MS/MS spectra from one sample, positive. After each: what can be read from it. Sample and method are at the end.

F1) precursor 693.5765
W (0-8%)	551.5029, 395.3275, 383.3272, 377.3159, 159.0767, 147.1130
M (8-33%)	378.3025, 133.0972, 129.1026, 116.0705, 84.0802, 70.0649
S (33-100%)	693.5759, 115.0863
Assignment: Ion C41H77N2O6+, likely [M+H]+ of C41H76N2O6; structure open. Elutes at 18.6 min.
Peaks: m/z 693.5759 C41H77N2O6+ precursor; m/z 551.5029 C35H67O4+ (C6H10N2O2 lost); m/z 395.3275 C23H43N2O3+; m/z 383.3272 C22H43N2O3+; m/z 378.3025 C26H38N2+•; m/z 377.3159 C23H41N2O2+; m/z 159.0767 C6H11N2O3+; m/z 147.1130 C6H15N2O2+; m/z 133.0972 C5H13N2O2+; m/z 129.1026 C6H13N2O+; m/z 116.0705 C5H10NO2+; m/z 115.0863 C5H11N2O+; m/z 84.0802 C5H10N+; m/z 70.0649 C4H8N+

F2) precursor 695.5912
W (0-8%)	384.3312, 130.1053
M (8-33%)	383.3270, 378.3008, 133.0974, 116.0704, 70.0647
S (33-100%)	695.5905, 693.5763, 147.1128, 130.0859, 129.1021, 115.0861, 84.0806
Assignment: Ion C41H79N2O6+, likely [M+H]+ of C41H78N2O6; structure open. Class: Carboxylic acids and derivatives. Elutes at 18.7 min.
Peaks: m/z 695.5905 C41H79N2O6+ precursor; m/z 383.3270 C22H43N2O3+; m/z 378.3008 C23H40NO3+; m/z 147.1128 C6H15N2O2+; m/z 133.0974 C5H13N2O2+; m/z 130.0859 C6H12NO2+; m/z 129.1021 C6H13N2O+; m/z 116.0704 C5H10NO2+; m/z 115.0861 C5H11N2O+; m/z 84.0806 C5H10N+; m/z 70.0647 C4H8N+

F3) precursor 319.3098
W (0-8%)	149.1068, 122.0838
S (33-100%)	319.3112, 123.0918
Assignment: Ion formula C21H39N2+; adduct and structure open. Elutes at 19.1 min.
Peaks: m/z 319.3112 C21H39N2+ precursor; m/z 149.1068 C9H13N2+ (C12H26 lost); m/z 123.0918 C7H11N2+ (C14H28 lost); m/z 122.0838 C7H10N2+•
Chance of each structure for C21H39N2 [M]+: N,N-dimethyl-1-tetradecylpyridin-1-ium-4-amine, CCCCCCCCCCCCCC[n+]1ccc(N(C)C)cc1 (0.22); not listed (0.78)

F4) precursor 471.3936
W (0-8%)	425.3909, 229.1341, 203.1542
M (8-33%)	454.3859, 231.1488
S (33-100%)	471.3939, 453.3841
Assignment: Ion formula C30H51N2O2+; adduct and structure open. Elutes at 19.4 min.
Peaks: m/z 471.3939 C30H51N2O2+ precursor; m/z 453.3841 C30H49N2O+ (H2O lost); m/z 231.1488 C14H19N2O+; m/z 229.1341 C14H17N2O+; m/z 203.1542 C13H19N2+

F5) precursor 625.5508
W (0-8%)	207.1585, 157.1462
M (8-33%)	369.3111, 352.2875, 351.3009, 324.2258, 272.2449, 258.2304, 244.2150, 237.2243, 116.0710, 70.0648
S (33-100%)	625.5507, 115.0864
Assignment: Ion C37H73N2O5+, likely [M+H]+ of C37H72N2O5; structure open. Class: Carboxylic acids and derivatives. Elutes at 21.0 min.
Peaks: m/z 625.5507 C37H73N2O5+ precursor; m/z 369.3111 C21H41N2O3+; m/z 351.3009 C21H39N2O2+; m/z 207.1585 C10H23O4+; m/z 116.0710 C5H10NO2+; m/z 115.0864 C5H11N2O+; m/z 70.0648 C4H8N+
Chance of each structure for C37H72N2O5 [M+H]+: CCCCCCCCCCCCCCCC(=O)OC(CCCCCCCCCCCCC)CC(=O)NC(CCCN)C(=O)O (0.50); CCCCCCCCCCCCCCCC(=O)OC(CCCCCCCC)CCCCCCC(=O)NC(CCCN)C(=O)O (0.15); not listed (0.35)

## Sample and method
Organism or sample type: Burkholderia
MS platform: impact
Extract: ethyl acetate
Strain: Burkholderia cenocepacia K56-2
Medium: LB
Data set: Burkholderia trimethoprim LB
MassIVE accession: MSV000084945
